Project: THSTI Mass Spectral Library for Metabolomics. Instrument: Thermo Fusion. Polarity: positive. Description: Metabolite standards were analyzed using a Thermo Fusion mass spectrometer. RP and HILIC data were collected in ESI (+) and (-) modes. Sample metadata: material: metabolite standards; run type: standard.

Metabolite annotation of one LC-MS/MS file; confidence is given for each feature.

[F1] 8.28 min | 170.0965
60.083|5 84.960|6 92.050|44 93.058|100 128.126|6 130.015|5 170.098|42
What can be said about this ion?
The ion is C12H12N+. Likely class: Benzene and substituted derivatives.
Fragment ions: 92.050 C6H6N+ (loss of C6H6); 93.058 C6H7N+•; 170.098 precursor

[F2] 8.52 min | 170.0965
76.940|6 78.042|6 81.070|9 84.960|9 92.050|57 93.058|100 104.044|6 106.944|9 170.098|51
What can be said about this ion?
The ion is C12H12N+. Likely class: Benzene and substituted derivatives.
Fragment ions: 81.070 C6H9+ (loss of C6H3N); 92.050 C6H6N+ (loss of C6H6); 93.058 C6H7N+•; 170.098 precursor

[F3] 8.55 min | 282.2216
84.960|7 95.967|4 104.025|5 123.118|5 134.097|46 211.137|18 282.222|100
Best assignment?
The ion is C20H28N+.
Fragment ions: 123.118 C9H15+; 134.097 C9H12N+; 211.137 C15H17N+•; 282.222 precursor

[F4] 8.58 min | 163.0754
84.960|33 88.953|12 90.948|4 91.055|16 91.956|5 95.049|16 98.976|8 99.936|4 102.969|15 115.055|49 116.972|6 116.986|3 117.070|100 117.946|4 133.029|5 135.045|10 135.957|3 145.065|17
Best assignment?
Likely formula C10H10O2 ([M+H]+, ion C10H11O2+).
Fragment ions: 91.055 C7H7+ (loss of C3H4O2); 95.049 C6H7O+ (loss of C4H4O); 115.055 C9H7+ (loss of CH4O2); 117.070 C9H9+ (loss of CH2O2); 133.029 C8H5O2+ (loss of C2H6); 135.045 C8H7O2+ (loss of C2H4); 145.065 C10H9O+ (loss of H2O)

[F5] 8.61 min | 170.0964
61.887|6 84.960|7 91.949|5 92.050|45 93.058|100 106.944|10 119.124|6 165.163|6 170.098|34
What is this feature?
The ion is C12H12N+. Likely class: Benzene and substituted derivatives.
Fragment ions: 92.050 C6H6N+ (loss of C6H6); 93.058 C6H7N+•; 170.098 precursor

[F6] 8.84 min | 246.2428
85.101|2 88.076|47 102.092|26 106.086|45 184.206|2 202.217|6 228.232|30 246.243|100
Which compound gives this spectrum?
The ion is C14H32NO2+.
Fragment ions: 184.206 C12H26N+ (loss of C2H6O2); 202.217 C12H28NO+ (loss of C2H4O); 228.232 C14H30NO+ (loss of H2O); 246.243 precursor

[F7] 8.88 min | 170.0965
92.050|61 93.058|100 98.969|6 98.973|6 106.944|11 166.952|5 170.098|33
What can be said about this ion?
The ion is C12H12N+. Likely class: Benzene and substituted derivatives.
Fragment ions: 92.050 C6H6N+ (loss of C6H6); 93.058 C6H7N+•; 170.098 precursor

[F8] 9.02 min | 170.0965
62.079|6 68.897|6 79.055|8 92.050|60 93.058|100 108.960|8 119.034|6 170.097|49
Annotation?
The ion is C12H12N+. Likely class: Benzene and substituted derivatives.
Fragment ions: 79.055 C6H7+ (loss of C6H5N); 92.050 C6H6N+ (loss of C6H6); 93.058 C6H7N+•; 170.097 precursor

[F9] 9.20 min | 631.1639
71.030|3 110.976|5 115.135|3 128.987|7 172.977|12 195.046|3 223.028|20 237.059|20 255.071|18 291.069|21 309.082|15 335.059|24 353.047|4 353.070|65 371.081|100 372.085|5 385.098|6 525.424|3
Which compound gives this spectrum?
Unassigned.

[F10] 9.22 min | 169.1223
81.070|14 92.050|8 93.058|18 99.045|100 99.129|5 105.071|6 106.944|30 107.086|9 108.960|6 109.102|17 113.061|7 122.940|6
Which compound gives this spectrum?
Likely formula C10H16O2 ([M+H]+, ion C10H17O2+).
Fragment ions: 81.070 C6H9+ (loss of C4H8O2); 99.045 C5H7O2+ (loss of C5H10); 105.071 C8H9+ (loss of C2H8O2); 107.086 C8H11+ (loss of C2H6O2); 109.102 C8H13+ (loss of C2H4O2); 113.061 C6H9O2+ (loss of C4H8)
Possible structures for C10H16O2 [M+H]+ (probability): 2-hydroxy-3-(2-methylbutyl)cyclopent-2-en-1-one, CCC(C)CC1=C(O)C(=O)CC1: 7%; 6-ethyl-2-propan-2-yl-2,3-dihydropyran-4-one, CCC1=CC(=O)CC(C(C)C)O1: 5%; other: 88%

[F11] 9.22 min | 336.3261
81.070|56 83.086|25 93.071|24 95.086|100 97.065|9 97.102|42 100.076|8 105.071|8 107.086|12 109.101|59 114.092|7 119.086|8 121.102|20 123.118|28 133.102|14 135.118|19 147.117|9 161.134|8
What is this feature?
The ion is C22H42NO+.
Fragment ions: 81.070 C6H9+; 83.086 C6H11+; 93.071 C7H9+; 95.086 C7H11+; 97.065 C6H9O+; 97.102 C7H13+; 100.076 C5H10NO+; 105.071 C8H9+; 107.086 C8H11+; 109.101 C8H13+; 114.092 C6H12NO+; 119.086 C9H11+; 121.102 C9H13+; 123.118 C9H15+; 133.102 C10H13+; 135.118 C10H15+; 147.117 C11H15+

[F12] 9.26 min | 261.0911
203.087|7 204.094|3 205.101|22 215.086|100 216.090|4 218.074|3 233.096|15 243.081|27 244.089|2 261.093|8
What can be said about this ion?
Likely formula C18H12O2 ([M+H]+, ion C18H13O2+).
Fragment ions: 205.101 C16H13+ (loss of C2O2); 215.086 C17H11+ (loss of CH2O2); 233.096 C17H13O+ (loss of CO); 243.081 C18H11O+ (loss of H2O); 261.093 precursor

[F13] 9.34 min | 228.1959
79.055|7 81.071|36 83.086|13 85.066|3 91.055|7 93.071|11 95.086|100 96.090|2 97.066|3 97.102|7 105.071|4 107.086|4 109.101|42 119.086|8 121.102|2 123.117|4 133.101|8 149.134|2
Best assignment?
The ion is C13H26NO2+.
Fragment ions: 79.055 C6H7+; 81.071 C6H9+; 83.086 C6H11+; 91.055 C7H7+; 93.071 C7H9+; 95.086 C7H11+; 97.102 C7H13+; 105.071 C8H9+; 109.101 C8H13+; 119.086 C9H11+; 123.117 C9H15+; 133.101 C10H13+ (loss of C3H13NO2)

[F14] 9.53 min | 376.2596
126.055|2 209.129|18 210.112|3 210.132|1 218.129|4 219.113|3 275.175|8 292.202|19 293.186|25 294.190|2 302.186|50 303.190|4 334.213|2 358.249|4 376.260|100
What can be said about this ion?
The ion is C21H34N3O3+.
Fragment ions: 209.129 C11H17N2O2+; 210.112 C11H16NO3+; 218.129 C12H16N3O+; 219.113 C12H15N2O2+; 275.175 C16H23N2O2+; 292.202 C16H26N3O2+ (loss of C5H8O); 293.186 C16H25N2O3+ (loss of C5H9N); 302.186 C17H24N3O2+ (loss of C4H10O); 358.249 C21H32N3O2+ (loss of H2O); 376.260 precursor

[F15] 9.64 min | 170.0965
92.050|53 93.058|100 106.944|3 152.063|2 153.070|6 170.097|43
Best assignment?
The ion is C12H12N+. Likely class: Benzene and substituted derivatives.
Fragment ions: 92.050 C6H6N+ (loss of C6H6); 93.058 C6H7N+•; 153.070 C12H9+ (loss of NH3); 170.097 precursor

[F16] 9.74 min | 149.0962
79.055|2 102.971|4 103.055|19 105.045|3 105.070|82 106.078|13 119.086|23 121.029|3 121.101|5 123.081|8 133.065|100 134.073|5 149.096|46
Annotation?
The ion is C10H13O+.
Fragment ions: 103.055 C8H7+ (loss of C2H6O); 105.070 C8H9+ (loss of C2H4O); 106.078 C8H10+•; 119.086 C9H11+ (loss of CH2O); 121.101 C9H13+ (loss of CO); 123.081 C8H11O+ (loss of C2H2); 133.065 C9H9O+ (loss of CH4); 149.096 precursor

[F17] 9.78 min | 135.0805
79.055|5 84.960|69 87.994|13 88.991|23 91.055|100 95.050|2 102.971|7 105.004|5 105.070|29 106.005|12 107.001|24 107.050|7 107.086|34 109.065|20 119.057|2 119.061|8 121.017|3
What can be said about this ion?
The ion is C9H11O+. Likely class: Benzene and substituted derivatives.
Fragment ions: 79.055 C6H7+ (loss of C3H4O); 91.055 C7H7+ (loss of C2H4O); 105.070 C8H9+ (loss of CH2O); 107.050 C7H7O+ (loss of C2H4); 107.086 C8H11+ (loss of CO); 109.065 C7H9O+ (loss of C2H2)
Possible structures for C9H10O [M+H]+ (probability): 2,4-Dimethylbenzaldehyde, Cc1ccc(C=O)c(C)c1: 8%; 3,4-Dimethylbenzaldehyde, Cc1ccc(C=O)cc1C: 5%; other: 87%

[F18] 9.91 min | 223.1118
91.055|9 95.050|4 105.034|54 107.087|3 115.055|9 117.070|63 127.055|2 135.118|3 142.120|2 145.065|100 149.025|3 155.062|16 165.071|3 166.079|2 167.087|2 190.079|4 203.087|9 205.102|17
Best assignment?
Likely formula C16H14O ([M+H]+, ion C16H15O+).
Fragment ions: 91.055 C7H7+; 105.034 C7H5O+; 115.055 C9H7+; 117.070 C9H9+; 145.065 C10H9O+ (loss of C6H6); 205.102 C16H13+ (loss of H2O)
Possible structures for C16H14O [M+H]+ (probability): 4-phenyl-3,4-dihydro-2H-naphthalen-1-one, O=C1CCC(c2ccccc2)c2ccccc21: 9%; Dypnone, CC(=CC(=O)c1ccccc1)c1ccccc1: 7%; other: 84%

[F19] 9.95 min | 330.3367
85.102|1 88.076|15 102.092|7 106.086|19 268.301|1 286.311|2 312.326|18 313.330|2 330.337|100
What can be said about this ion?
The ion is C20H44NO2+. Likely class: Fatty Acyls.
Fragment ions: 286.311 C18H40NO+ (loss of C2H4O); 312.326 C20H42NO+ (loss of H2O); 330.337 precursor

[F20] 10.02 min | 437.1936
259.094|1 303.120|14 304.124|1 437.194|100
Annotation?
Likely formula C24H30O6 ([M+Na]+, ion C24H30NaO6+).
Fragment ions: 259.094 C13H16NaO4+; 303.120 C15H20NaO5+; 437.194 precursor
Possible structures for C24H30O6 [M+Na]+ (probability): Dimethyldibenzylidene sorbitol, Cc1ccc(C2OC3COC(c4ccc(C)c(C)c4)OC3C(C(O)CO)O2)cc1C: 23%; CCc1ccc(C2OC3COC(c4ccc(CC)cc4)OC3C(C(O)CO)O2)cc1: 5%; Cc1ccc(C2OC3COC(c4ccc(C)cc4C)OC3C(C(O)CO)O2)c(C)c1: 5%; Cc1ccc(C2OCC(C3OC(c4ccc(C)c(C)c4)OC3C(O)CO)O2)cc1C: 4%; other: 63%

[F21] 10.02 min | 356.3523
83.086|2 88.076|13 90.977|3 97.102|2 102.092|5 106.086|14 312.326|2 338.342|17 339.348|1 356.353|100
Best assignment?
The ion is C22H46NO2+.
Fragment ions: 83.086 C6H11+; 88.076 C4H10NO+; 97.102 C7H13+; 102.092 C5H12NO+; 106.086 C4H12NO2+; 312.326 C20H42NO+ (loss of C2H4O); 338.342 C22H44NO+ (loss of H2O); 356.353 precursor
Possible structures (probability): n-oleyldiethanolamine, CCCCCCCCC=CCCCCCCCCN(CCO)CCO as [M+H]+: 49%; 16-cyclohexylhexadecanoic acid, O=C(O)CCCCCCCCCCCCCCCC1CCCCC1 as [M+NH4]+: 14%; other: 37%

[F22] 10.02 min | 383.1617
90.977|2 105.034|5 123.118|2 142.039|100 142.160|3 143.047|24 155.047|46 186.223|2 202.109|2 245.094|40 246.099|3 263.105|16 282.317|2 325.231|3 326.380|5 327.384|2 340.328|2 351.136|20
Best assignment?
Likely formula C24H24O3 ([M+Na]+, ion C24H24NaO3+).
Fragment ions: 105.034 C7H5O+; 142.039 C8H7NaO+•; 143.047 C8H8NaO+; 155.047 C9H8NaO+; 245.094 C16H14NaO+; 263.105 C16H16NaO2+; 351.136 C23H20NaO2+ (loss of CH4O)

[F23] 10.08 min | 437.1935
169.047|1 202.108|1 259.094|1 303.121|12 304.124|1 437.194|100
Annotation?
Likely formula C24H30O6 ([M+Na]+, ion C24H30NaO6+).
Fragment ions: 169.047 C6H10NaO4+; 259.094 C13H16NaO4+; 303.121 C15H20NaO5+; 437.194 precursor
Possible structures for C24H30O6 [M+Na]+ (probability): Dimethyldibenzylidene sorbitol, Cc1ccc(C2OC3COC(c4ccc(C)c(C)c4)OC3C(C(O)CO)O2)cc1C: 23%; CCc1ccc(C2OC3COC(c4ccc(CC)cc4)OC3C(C(O)CO)O2)cc1: 5%; Cc1ccc(C2OC3COC(c4ccc(C)cc4C)OC3C(C(O)CO)O2)c(C)c1: 5%; Cc1ccc(C2OCC(C3OC(c4ccc(C)c(C)c4)OC3C(O)CO)O2)cc1C: 4%; other: 63%

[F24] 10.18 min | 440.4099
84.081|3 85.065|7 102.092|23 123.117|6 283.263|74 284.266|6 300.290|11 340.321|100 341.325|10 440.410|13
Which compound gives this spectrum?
Likely formula C27H53NO3 ([M+H]+, ion C27H54NO3+). Likely class: Fatty Acyls.
Fragment ions: 85.065 C5H9O+; 102.092 C5H12NO+; 123.117 C9H15+; 283.263 C18H35O2+; 300.290 C18H38NO2+; 340.321 C21H42NO2+; 440.410 precursor
Possible structures for C27H53NO3 [M+H]+ (probability): CCCCCCCCCCCCCCCC(=O)OCCN1C(C)(C)CC(O)CC1(C)C (in silico): 20%; other: 80%

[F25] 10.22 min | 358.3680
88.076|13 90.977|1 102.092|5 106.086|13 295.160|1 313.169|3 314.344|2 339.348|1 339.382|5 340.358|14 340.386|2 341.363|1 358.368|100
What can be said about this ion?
The ion is C22H48NO2+.
Fragment ions: 340.358 C22H46NO+ (loss of H2O); 358.368 precursor

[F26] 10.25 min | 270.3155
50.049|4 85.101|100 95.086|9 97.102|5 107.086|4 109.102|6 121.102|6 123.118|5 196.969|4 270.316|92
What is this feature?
The ion is C18H40N+.
Fragment ions: 85.101 C6H13+; 97.102 C7H13+; 270.316 precursor

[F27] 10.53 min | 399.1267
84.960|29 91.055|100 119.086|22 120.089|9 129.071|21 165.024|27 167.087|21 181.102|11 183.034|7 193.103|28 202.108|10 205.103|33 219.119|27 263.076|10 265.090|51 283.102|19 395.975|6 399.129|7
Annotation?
Unassigned.

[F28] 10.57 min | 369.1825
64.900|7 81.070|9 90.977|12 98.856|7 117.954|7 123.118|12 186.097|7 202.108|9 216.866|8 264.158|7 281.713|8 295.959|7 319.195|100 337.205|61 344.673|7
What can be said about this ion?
Unknown.

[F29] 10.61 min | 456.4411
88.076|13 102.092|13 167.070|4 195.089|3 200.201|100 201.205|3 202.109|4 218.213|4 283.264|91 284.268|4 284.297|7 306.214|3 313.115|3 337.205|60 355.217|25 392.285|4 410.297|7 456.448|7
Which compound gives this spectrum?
The ion is C28H58NO3+.
Fragment ions: 200.201 C12H26NO+; 283.264 C18H35O2+
